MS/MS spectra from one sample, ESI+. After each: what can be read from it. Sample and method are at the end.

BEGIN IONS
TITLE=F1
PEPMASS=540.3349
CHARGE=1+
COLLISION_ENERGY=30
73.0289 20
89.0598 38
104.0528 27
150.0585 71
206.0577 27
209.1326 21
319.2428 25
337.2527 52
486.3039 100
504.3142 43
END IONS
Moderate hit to Met-CA, CSCCC(NC(=O)CCC(C)C1CCC2C3C(O)CC4CC(O)CCC4(C)C3CC(O)C12C)C(=O)O; C29H49NO6S as [M+H]+. The formula is firmer than the structure. The spectrum does not separate it from Met-bMCA (CSCCC(NC(=O)CCC(C)C1CCC2C3C(O)C(O)C4CC(O)CCC4(C)C3CCC12C)C(=O)O). RT 12.2 min.
Annotated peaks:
- m/z 504.3142 C29H46NO4S+ (2 H2O lost)
- m/z 486.3039 C29H44NO3S+ (3 H2O lost)
- m/z 209.1326 C16H17+
- m/z 150.0585 C5H12NO2S+
- m/z 104.0528 C4H10NS+

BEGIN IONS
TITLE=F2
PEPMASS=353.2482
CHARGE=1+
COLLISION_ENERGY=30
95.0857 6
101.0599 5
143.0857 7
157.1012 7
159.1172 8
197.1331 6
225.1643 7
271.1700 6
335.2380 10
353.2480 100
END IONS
The ion is C24H33O2+. RT 11.7 min.
Annotated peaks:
- m/z 353.2480 C24H33O2+ precursor
- m/z 335.2380 C24H31O+ (H2O lost)
- m/z 271.1700 C18H23O2+ (C6H10 lost)
- m/z 225.1643 C17H21+ (C7H12O2 lost)
- m/z 197.1331 C15H17+ (C9H16O2 lost)
- m/z 159.1172 C12H15+ (C12H18O2 lost)
- m/z 157.1012 C12H13+ (C12H20O2 lost)
- m/z 143.0857 C11H11+
- m/z 101.0599 C5H9O2+
- m/z 95.0857 C7H11+

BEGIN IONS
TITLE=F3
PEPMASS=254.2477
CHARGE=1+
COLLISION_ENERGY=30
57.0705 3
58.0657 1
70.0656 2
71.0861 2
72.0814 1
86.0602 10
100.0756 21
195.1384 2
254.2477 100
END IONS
The ion is C16H32NO+. RT 12.1 min.
Annotated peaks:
- m/z 254.2477 C16H32NO+ precursor
- m/z 100.0756 C5H10NO+ (C11H22 lost)
- m/z 86.0602 C4H8NO+ (C12H24 lost)
- m/z 71.0861 C5H11+ (C11H21NO lost)
- m/z 70.0656 C4H8N+ (C12H24O lost)
- m/z 58.0657 C3H8N+ (C13H24O lost)
- m/z 57.0705 C4H9+ (C12H23NO lost)

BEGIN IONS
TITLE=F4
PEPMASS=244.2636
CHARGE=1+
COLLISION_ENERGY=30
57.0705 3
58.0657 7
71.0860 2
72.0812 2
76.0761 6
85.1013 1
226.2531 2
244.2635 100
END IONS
C15H34NO+; most likely C15H33NO as [M+H]+. No structure assigned. RT 12.1 min.
Annotated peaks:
- m/z 244.2635 C15H34NO+ precursor
- m/z 226.2531 C15H32N+ (H2O lost)
- m/z 85.1013 C6H13+ (C9H21NO lost)
- m/z 76.0761 C3H10NO+ (C12H24 lost)
- m/z 72.0812 C4H10N+ (C11H24O lost)
- m/z 71.0860 C5H11+ (C10H23NO lost)
- m/z 58.0657 C3H8N+ (C12H26O lost)
- m/z 57.0705 C4H9+ (C11H25NO lost)
Structure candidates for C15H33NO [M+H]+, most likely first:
- 0.17 2-[dodecyl(methyl)amino]ethanol, CCCCCCCCCCCCN(C)CCO
- 0.83 none of these

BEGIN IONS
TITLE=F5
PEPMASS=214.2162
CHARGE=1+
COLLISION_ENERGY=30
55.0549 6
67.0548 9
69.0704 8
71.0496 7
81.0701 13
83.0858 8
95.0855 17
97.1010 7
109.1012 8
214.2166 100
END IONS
C13H28NO+; most likely C13H27NO as [M+H]+. No structure assigned. RT 12.0 min.
Annotated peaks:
- m/z 214.2166 C13H28NO+ precursor
- m/z 109.1012 C8H13+ (C5H15NO lost)
- m/z 97.1010 C7H13+ (C6H15NO lost)
- m/z 95.0855 C7H11+ (C6H17NO lost)
- m/z 83.0858 C6H11+ (C7H17NO lost)
- m/z 81.0701 C6H9+ (C7H19NO lost)
- m/z 71.0496 C4H7O+ (C9H21N lost)
- m/z 69.0704 C5H9+ (C8H19NO lost)
- m/z 67.0548 C5H7+ (C8H21NO lost)
- m/z 55.0549 C4H7+ (C9H21NO lost)
Structure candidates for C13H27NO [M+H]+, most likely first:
- 0.25 2-aminotridecanal, CCCCCCCCCCCC(N)C=O
- 0.05 1-aminotridecan-2-one, CCCCCCCCCCCC(=O)CN
- 0.70 none of these

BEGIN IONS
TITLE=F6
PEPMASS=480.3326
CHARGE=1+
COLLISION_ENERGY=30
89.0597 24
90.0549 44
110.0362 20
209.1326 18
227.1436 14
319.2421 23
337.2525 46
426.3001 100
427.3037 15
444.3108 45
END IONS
Ala-CA, CC(NC(=O)CCC(C)C1CCC2C3C(O)CC4CC(O)CCC4(C)C3CC(O)C12C)C(=O)O or a close isomer (C27H45NO6, [M+H]+). Likely class: Steroids and steroid derivatives. RT 11.7 min.
Annotated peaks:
- m/z 444.3108 C27H42NO4+ (2 H2O lost)
- m/z 426.3001 C27H40NO3+ (3 H2O lost)
- m/z 337.2525 C24H33O+ (C3H13NO5 lost)
- m/z 319.2421 C24H31+ (C3H15NO6 lost)
- m/z 227.1436 C16H19O+
- m/z 209.1326 C16H17+
- m/z 110.0362 C6H6O2+•
- m/z 90.0549 C3H8NO2+
Structure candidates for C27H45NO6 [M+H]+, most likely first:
- 0.11 Ala-CA, CC(NC(=O)CCC(C)C1CCC2C3C(O)CC4CC(O)CCC4(C)C3CC(O)C12C)C(=O)O
- 0.03 CC(CCC(=O)NCCC(=O)O)C1CCC2C3C(O)CC4CC(O)CCC4(C)C3CC(O)C12C
- 0.86 none of these

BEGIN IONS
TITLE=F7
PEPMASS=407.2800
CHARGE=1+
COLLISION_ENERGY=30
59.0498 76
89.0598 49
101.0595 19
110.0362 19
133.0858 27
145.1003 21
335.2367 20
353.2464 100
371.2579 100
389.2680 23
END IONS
Tentative composition C24H39O5+. RT 11.7 min.
Annotated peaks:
- m/z 389.2680 C24H37O4+ (H2O lost)
- m/z 371.2579 C24H35O3+ (2 H2O lost)
- m/z 353.2464 C24H33O2+ (3 H2O lost)
- m/z 335.2367 C24H31O+ (H8O4 lost)
- m/z 110.0362 C6H6O2+•
- m/z 101.0595 C5H9O2+
- m/z 59.0498 C3H7O+

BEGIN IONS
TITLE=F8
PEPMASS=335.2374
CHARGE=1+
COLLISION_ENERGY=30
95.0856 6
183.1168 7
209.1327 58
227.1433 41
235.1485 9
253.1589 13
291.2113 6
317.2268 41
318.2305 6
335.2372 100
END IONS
Tentative composition C24H31O+. RT 11.8 min.
Annotated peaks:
- m/z 335.2372 C24H31O+ precursor
- m/z 317.2268 C24H29+ (H2O lost)
- m/z 291.2113 C22H27+ (C2H4O lost)
- m/z 253.1589 C18H21O+ (C6H10 lost)
- m/z 235.1485 C18H19+ (C6H12O lost)
- m/z 227.1433 C16H19O+ (C8H12 lost)
- m/z 209.1327 C16H17+ (C8H14O lost)
- m/z 183.1168 C14H15+ (C10H16O lost)
- m/z 95.0856 C7H11+

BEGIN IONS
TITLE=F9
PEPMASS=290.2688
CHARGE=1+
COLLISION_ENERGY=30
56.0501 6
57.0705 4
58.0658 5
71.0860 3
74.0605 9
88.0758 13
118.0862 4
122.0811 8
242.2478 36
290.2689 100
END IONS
The ion is C16H36NO3+. RT 12.0 min.
Annotated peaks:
- m/z 290.2689 C16H36NO3+ precursor
- m/z 242.2478 C15H32NO+ (CH4O2 lost)
- m/z 122.0811 C4H12NO3+ (C12H24 lost)
- m/z 118.0862 C5H12NO2+ (C11H24O lost)
- m/z 88.0758 C4H10NO+
- m/z 74.0605 C3H8NO+
- m/z 71.0860 C5H11+
- m/z 58.0658 C3H8N+
- m/z 57.0705 C4H9+
- m/z 56.0501 C3H6N+

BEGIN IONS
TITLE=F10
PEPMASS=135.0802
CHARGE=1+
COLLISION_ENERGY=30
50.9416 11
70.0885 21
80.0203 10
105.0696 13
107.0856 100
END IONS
The ion is C9H11O+. RT 12.1 min.
Annotated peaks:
- m/z 107.0856 C8H11+ (CO lost)
- m/z 105.0696 C8H9+ (CH2O lost)
Structure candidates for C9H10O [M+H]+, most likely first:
- 0.12 2-but-1-en-3-yn-2-ylpent-2-enal, C#CC(=C)C(C=O)=CCC
- 0.08 2,4-Dimethylbenzaldehyde, Cc1ccc(C=O)c(C)c1
- 0.06 2-ethenylhepta-2,4,6-trienal, C=CC=CC=C(C=C)C=O
- 0.74 none of these

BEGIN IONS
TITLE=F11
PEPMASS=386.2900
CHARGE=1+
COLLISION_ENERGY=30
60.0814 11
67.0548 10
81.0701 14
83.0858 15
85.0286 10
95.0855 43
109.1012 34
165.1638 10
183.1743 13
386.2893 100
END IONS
The ion is C21H40NO5+. RT 12.1 min.
Annotated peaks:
- m/z 386.2893 C21H40NO5+ precursor
- m/z 183.1743 C12H23O+
- m/z 165.1638 C12H21+
- m/z 109.1012 C8H13+
- m/z 95.0855 C7H11+
- m/z 85.0286 C4H5O2+
- m/z 83.0858 C6H11+
- m/z 81.0701 C6H9+
- m/z 67.0548 C5H7+
- m/z 60.0814 C3H10N+

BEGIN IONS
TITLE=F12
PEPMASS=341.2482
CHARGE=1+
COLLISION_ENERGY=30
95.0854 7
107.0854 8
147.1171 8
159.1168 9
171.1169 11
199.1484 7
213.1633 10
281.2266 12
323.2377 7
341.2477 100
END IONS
The ion is C23H33O2+. Likely class: Steroids and steroid derivatives. RT 11.7 min.
Annotated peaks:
- m/z 341.2477 C23H33O2+ precursor
- m/z 323.2377 C23H31O+ (H2O lost)
- m/z 281.2266 C21H29+ (C2H4O2 lost)
- m/z 213.1633 C16H21+ (C7H12O2 lost)
- m/z 199.1484 C15H19+ (C8H14O2 lost)
- m/z 171.1169 C13H15+ (C10H18O2 lost)
- m/z 159.1168 C12H15+ (C11H18O2 lost)
- m/z 147.1171 C11H15+ (C12H18O2 lost)
- m/z 107.0854 C8H11+
- m/z 95.0854 C7H11+

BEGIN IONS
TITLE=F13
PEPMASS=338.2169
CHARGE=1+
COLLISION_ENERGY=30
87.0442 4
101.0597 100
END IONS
Best formula C15H28O7 as [M+NH4]+; not identified further. RT 12.0 min.
Annotated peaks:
- m/z 101.0597 C5H9O2+

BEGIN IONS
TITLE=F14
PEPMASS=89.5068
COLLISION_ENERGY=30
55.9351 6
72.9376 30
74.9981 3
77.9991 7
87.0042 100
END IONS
No confident match or formula. RT 11.8 min.

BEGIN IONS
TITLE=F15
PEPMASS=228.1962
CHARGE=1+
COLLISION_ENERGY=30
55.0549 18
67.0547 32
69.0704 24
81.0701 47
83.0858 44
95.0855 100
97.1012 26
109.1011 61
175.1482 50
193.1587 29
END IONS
The ion is C13H26NO2+. RT 11.8 min.
Annotated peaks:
- m/z 193.1587 C13H21O+ (H2O + NH3 lost)
- m/z 175.1482 C13H19+ (2 H2O + NH3 lost)
- m/z 109.1011 C8H13+ (C5H13NO2 lost)
- m/z 97.1012 C7H13+ (C6H13NO2 lost)
- m/z 95.0855 C7H11+ (C6H15NO2 lost)
- m/z 83.0858 C6H11+ (C7H15NO2 lost)
- m/z 81.0701 C6H9+ (C7H17NO2 lost)
- m/z 69.0704 C5H9+ (C8H17NO2 lost)
- m/z 67.0547 C5H7+ (C8H19NO2 lost)
- m/z 55.0549 C4H7+ (C9H19NO2 lost)

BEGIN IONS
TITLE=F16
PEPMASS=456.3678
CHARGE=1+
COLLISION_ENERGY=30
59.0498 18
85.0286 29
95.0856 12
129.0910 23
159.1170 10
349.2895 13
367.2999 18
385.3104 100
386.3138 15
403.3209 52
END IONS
The ion is C26H50NO5+. RT 12.1 min.
Annotated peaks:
- m/z 403.3209 C26H43O3+ (2 H2O + NH3 lost)
- m/z 385.3104 C26H41O2+ (H9NO3 lost)
- m/z 367.2999 C26H39O+ (H11NO4 lost)
- m/z 159.1170 C12H15+
- m/z 129.0910 C7H13O2+
- m/z 95.0856 C7H11+
- m/z 85.0286 C4H5O2+
- m/z 59.0498 C3H7O+

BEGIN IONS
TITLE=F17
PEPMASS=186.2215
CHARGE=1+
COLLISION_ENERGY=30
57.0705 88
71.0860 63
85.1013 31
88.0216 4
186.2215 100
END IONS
The ion is C12H28N+. Likely class: Organonitrogen compounds. RT 12.1 min.
Annotated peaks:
- m/z 186.2215 C12H28N+ precursor
- m/z 85.1013 C6H13+ (C6H15N lost)
- m/z 71.0860 C5H11+ (C7H17N lost)
- m/z 57.0705 C4H9+ (C8H19N lost)

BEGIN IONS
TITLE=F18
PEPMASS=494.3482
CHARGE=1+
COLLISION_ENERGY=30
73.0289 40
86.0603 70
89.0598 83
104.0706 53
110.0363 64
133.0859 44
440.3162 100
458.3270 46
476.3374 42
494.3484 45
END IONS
The ion is C28H48NO6+. RT 11.7 min.
Annotated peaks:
- m/z 494.3484 C28H48NO6+ precursor
- m/z 476.3374 C28H46NO5+ (H2O lost)
- m/z 458.3270 C28H44NO4+ (2 H2O lost)
- m/z 440.3162 C28H42NO3+ (3 H2O lost)
- m/z 110.0363 C6H6O2+•
- m/z 104.0706 C4H10NO2+
- m/z 86.0603 C4H8NO+
- m/z 73.0289 C3H5O2+

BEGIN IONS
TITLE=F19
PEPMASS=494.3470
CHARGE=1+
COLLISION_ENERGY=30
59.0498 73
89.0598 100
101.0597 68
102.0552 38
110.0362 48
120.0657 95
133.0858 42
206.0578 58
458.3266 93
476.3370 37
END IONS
Tentative composition C28H48NO6+. RT 12.2 min.
Annotated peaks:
- m/z 476.3370 C28H46NO5+ (H2O lost)
- m/z 458.3266 C28H44NO4+ (2 H2O lost)
- m/z 206.0578 C11H10O4+•
- m/z 120.0657 C4H10NO3+
- m/z 110.0362 C6H6O2+•
- m/z 102.0552 C4H8NO2+
- m/z 101.0597 C5H9O2+
- m/z 59.0498 C3H7O+

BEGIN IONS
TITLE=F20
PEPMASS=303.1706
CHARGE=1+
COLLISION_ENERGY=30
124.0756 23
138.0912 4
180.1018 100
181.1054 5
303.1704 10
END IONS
Tentative composition C17H23N2O3+. RT 11.9 min.
Annotated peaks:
- m/z 303.1704 C17H23N2O3+ precursor
- m/z 180.1018 C10H14NO2+ (C7H9NO lost)
- m/z 138.0912 C8H12NO+ (C9H11NO2 lost)
- m/z 124.0756 C7H10NO+ (C10H13NO2 lost)

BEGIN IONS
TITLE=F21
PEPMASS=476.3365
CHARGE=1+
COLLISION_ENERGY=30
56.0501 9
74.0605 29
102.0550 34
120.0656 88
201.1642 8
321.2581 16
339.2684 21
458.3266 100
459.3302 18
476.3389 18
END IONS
The ion is C28H46NO5+. Likely class: Steroids and steroid derivatives. Co-elutes with F19, which gives this ion as a fragment: possibly formed in the source. RT 12.2 min.
Annotated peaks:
- m/z 476.3389 C28H46NO5+ precursor
- m/z 458.3266 C28H44NO4+ (H2O lost)
- m/z 339.2684 C24H35O+ (C4H11NO4 lost)
- m/z 201.1642 C15H21+
- m/z 120.0656 C4H10NO3+
- m/z 102.0550 C4H8NO2+
- m/z 74.0605 C3H8NO+
- m/z 56.0501 C3H6N+

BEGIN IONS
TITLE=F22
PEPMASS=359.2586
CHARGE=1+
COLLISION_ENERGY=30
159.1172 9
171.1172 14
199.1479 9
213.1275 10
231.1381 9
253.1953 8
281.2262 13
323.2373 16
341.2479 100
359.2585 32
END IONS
The ion is C23H35O3+. RT 11.7 min.
Annotated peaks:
- m/z 359.2585 C23H35O3+ precursor
- m/z 341.2479 C23H33O2+ (H2O lost)
- m/z 323.2373 C23H31O+ (2 H2O lost)
- m/z 281.2262 C21H29+ (C2H6O3 lost)
- m/z 253.1953 C19H25+ (C4H10O3 lost)
- m/z 231.1381 C15H19O2+ (C8H16O lost)
- m/z 213.1275 C15H17O+ (C8H18O2 lost)
- m/z 199.1479 C15H19+ (C8H16O3 lost)
- m/z 171.1172 C13H15+ (C10H20O3 lost)
- m/z 159.1172 C12H15+

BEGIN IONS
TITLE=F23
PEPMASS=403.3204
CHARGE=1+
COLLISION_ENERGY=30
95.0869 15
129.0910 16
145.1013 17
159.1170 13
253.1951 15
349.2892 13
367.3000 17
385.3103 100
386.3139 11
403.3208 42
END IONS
The ion is C26H43O3+. RT 12.1 min.
Annotated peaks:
- m/z 403.3208 C26H43O3+ precursor
- m/z 385.3103 C26H41O2+ (H2O lost)
- m/z 367.3000 C26H39O+ (2 H2O lost)
- m/z 349.2892 C26H37+ (3 H2O lost)
- m/z 159.1170 C12H15+
- m/z 145.1013 C11H13+
- m/z 129.0910 C7H13O2+

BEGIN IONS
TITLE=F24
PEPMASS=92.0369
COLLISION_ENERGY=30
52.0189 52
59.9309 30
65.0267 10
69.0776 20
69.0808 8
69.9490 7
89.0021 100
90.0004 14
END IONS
Not annotated. RT 12.0 min.

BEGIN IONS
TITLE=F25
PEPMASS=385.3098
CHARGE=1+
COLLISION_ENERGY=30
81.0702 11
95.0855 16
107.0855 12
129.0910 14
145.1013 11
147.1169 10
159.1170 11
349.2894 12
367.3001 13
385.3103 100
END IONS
The ion is C26H41O2+. RT 12.1 min.
Annotated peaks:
- m/z 385.3103 C26H41O2+ precursor
- m/z 367.3001 C26H39O+ (H2O lost)
- m/z 349.2894 C26H37+ (2 H2O lost)
- m/z 159.1170 C12H15+
- m/z 147.1169 C11H15+
- m/z 145.1013 C11H13+
- m/z 129.0910 C7H13O2+
- m/z 107.0855 C8H11+
- m/z 95.0855 C7H11+
- m/z 81.0702 C6H9+

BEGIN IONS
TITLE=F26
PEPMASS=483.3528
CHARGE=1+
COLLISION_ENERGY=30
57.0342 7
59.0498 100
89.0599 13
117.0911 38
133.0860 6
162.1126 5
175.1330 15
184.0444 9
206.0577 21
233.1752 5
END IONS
Formula C24H50O9, ion [M+H]+. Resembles PPG (8) (CC(O)COC(C)COC(C)COC(C)COC(C)COC(C)COC(C)COC(C)CO) but not peak for peak; possibly an isomer. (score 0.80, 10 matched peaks). RT 11.9 min.
Annotated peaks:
- m/z 233.1752 C12H25O4+
- m/z 175.1330 C9H19O3+
- m/z 117.0911 C6H13O2+
- m/z 59.0498 C3H7O+
- m/z 57.0342 C3H5O+

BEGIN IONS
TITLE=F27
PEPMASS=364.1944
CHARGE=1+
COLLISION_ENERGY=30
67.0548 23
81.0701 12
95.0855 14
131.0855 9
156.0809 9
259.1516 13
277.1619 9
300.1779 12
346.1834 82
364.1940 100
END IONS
Tentative composition C20H30NO3S+. RT 11.9 min.
Annotated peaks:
- m/z 364.1940 C20H30NO3S+ precursor
- m/z 346.1834 C20H28NO2S+ (H2O lost)
- m/z 300.1779 C19H26NS+ (CH2O2 + H2O lost)
- m/z 277.1619 C17H25OS+ (C3H5NO2 lost)
- m/z 259.1516 C17H23S+ (C3H7NO3 lost)
- m/z 156.0809 C11H10N+
- m/z 131.0855 C10H11+
- m/z 95.0855 C7H11+
- m/z 81.0701 C6H9+
- m/z 67.0548 C5H7+

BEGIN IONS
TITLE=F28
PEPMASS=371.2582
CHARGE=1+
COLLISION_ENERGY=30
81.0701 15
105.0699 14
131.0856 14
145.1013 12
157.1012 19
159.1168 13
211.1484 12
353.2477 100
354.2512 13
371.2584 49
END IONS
The ion is C24H35O3+. Likely class: Steroids and steroid derivatives. RT 12.1 min.
Annotated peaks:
- m/z 371.2584 C24H35O3+ precursor
- m/z 353.2477 C24H33O2+ (H2O lost)
- m/z 211.1484 C16H19+ (C8H16O3 lost)
- m/z 159.1168 C12H15+
- m/z 157.1012 C12H13+
- m/z 145.1013 C11H13+
- m/z 131.0856 C10H11+
- m/z 105.0699 C8H9+
- m/z 81.0701 C6H9+

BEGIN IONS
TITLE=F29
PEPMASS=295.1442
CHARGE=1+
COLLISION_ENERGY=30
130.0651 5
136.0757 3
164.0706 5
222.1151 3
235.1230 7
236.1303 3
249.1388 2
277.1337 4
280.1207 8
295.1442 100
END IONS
The ion is C18H19N2O2+. RT 11.9 min.
Annotated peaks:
- m/z 295.1442 C18H19N2O2+ precursor
- m/z 280.1207 C17H16N2O2+•
- m/z 277.1337 C18H17N2O+ (H2O lost)
- m/z 249.1388 C17H17N2+ (CH2O2 lost)
- m/z 236.1303 C16H16N2+•
- m/z 235.1230 C16H15N2+ (C2H4O2 lost)
- m/z 222.1151 C15H14N2+•
- m/z 164.0706 C9H10NO2+ (C9H9N lost)
- m/z 136.0757 C8H10NO+ (C10H9NO lost)
- m/z 130.0651 C9H8N+ (C9H11NO2 lost)

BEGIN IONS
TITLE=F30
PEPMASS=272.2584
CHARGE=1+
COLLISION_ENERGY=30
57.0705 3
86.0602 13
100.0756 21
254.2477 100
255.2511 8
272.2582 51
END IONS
C16H34NO2+; most likely C16H33NO2 as [M+H]+. No structure assigned. RT 12.1 min.
Annotated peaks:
- m/z 272.2582 C16H34NO2+ precursor
- m/z 254.2477 C16H32NO+ (H2O lost)
- m/z 100.0756 C5H10NO+ (C11H24O lost)
- m/z 86.0602 C4H8NO+ (C12H26O lost)
Structure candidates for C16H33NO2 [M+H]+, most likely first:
- 0.11 CCCCCCCCCCCCN1CCOC(O)C1 (in silico)
- 0.89 none of these

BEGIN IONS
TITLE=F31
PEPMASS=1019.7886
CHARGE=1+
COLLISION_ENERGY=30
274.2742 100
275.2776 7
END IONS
Not annotated. RT 12.0 min.

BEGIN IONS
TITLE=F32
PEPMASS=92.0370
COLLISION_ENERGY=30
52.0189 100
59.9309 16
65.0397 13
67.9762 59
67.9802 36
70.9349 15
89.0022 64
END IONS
No annotation. RT 11.7 min.

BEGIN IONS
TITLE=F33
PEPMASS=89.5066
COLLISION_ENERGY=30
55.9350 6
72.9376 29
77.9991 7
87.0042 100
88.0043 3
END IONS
Unknown. RT 12.0 min.

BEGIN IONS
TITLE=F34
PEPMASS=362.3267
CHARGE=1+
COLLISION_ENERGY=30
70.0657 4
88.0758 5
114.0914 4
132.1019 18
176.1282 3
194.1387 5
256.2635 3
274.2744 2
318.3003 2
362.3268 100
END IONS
The ion is C20H44NO4+. RT 11.9 min.
Annotated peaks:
- m/z 362.3268 C20H44NO4+ precursor
- m/z 318.3003 C18H40NO3+ (C2H4O lost)
- m/z 274.2744 C16H36NO2+ (C4H8O2 lost)
- m/z 256.2635 C16H34NO+ (C4H10O3 lost)
- m/z 194.1387 C8H20NO4+ (C12H24 lost)
- m/z 176.1282 C8H18NO3+ (C12H26O lost)
- m/z 132.1019 C6H14NO2+
- m/z 114.0914 C6H12NO+
- m/z 88.0758 C4H10NO+
- m/z 70.0657 C4H8N+

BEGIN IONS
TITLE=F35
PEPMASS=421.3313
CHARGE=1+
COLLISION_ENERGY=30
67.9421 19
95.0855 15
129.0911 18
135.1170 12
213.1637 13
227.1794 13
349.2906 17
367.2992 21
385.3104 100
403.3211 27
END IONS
The ion is C26H45O4+. RT 12.1 min.
Annotated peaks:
- m/z 403.3211 C26H43O3+ (H2O lost)
- m/z 385.3104 C26H41O2+ (2 H2O lost)
- m/z 367.2992 C26H39O+ (3 H2O lost)
- m/z 349.2906 C26H37+ (H8O4 lost)
- m/z 227.1794 C17H23+ (C9H22O4 lost)
- m/z 213.1637 C16H21+
- m/z 135.1170 C10H15+
- m/z 129.0911 C7H13O2+
- m/z 95.0855 C7H11+

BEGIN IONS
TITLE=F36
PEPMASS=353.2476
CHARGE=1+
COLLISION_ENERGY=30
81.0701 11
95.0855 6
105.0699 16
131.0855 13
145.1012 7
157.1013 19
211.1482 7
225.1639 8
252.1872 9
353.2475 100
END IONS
The ion is C24H33O2+. RT 12.1 min.
Annotated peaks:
- m/z 353.2475 C24H33O2+ precursor
- m/z 252.1872 C19H24+•
- m/z 225.1639 C17H21+ (C7H12O2 lost)
- m/z 211.1482 C16H19+ (C8H14O2 lost)
- m/z 157.1013 C12H13+ (C12H20O2 lost)
- m/z 145.1012 C11H13+
- m/z 131.0855 C10H11+
- m/z 105.0699 C8H9+
- m/z 95.0855 C7H11+
- m/z 81.0701 C6H9+

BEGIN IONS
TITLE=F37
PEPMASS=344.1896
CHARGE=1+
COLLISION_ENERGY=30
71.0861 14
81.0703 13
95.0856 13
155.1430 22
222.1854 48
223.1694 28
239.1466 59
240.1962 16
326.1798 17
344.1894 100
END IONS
The ion is C17H30NO4S+. RT 11.8 min.
Annotated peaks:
- m/z 344.1894 C17H30NO4S+ precursor
- m/z 326.1798 C17H28NO3S+ (H2O lost)
- m/z 240.1962 C14H26NO2+ (C3H4O2S lost)
- m/z 239.1466 C14H23OS+ (C3H7NO3 lost)
- m/z 223.1694 C14H23O2+ (C3H7NO2S lost)
- m/z 222.1854 C14H24NO+ (C3H6O3S lost)
- m/z 155.1430 C10H19O+ (C7H11NO3S lost)
- m/z 95.0856 C7H11+
- m/z 81.0703 C6H9+
- m/z 71.0861 C5H11+

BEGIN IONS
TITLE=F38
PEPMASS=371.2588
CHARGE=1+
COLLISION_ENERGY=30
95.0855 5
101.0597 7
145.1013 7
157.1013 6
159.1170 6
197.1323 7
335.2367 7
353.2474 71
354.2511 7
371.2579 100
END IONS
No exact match. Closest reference: Cygnocholic acid, CC(CCC(=O)O)C1CC(O)C2C3C(O)CC4CC(O)CCC4(C)C3CCC12C ([M+H-2H2O]+ 373.2737), shifted by -2.0157 (-H2). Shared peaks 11, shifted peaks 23. That gives C24H35O3+. The formula is firmer than the structure. RT 11.7 min.
Annotated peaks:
- m/z 371.2579 C24H35O3+ precursor
- m/z 353.2474 C24H33O2+ (H2O lost)
- m/z 335.2367 C24H31O+ (2 H2O lost)
- m/z 197.1323 C15H17+ (C9H18O3 lost)
- m/z 159.1170 C12H15+
- m/z 157.1013 C12H13+
- m/z 145.1013 C11H13+
- m/z 95.0855 C7H11+

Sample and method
MS platform: Thermo Scientific Q Exactive Plus
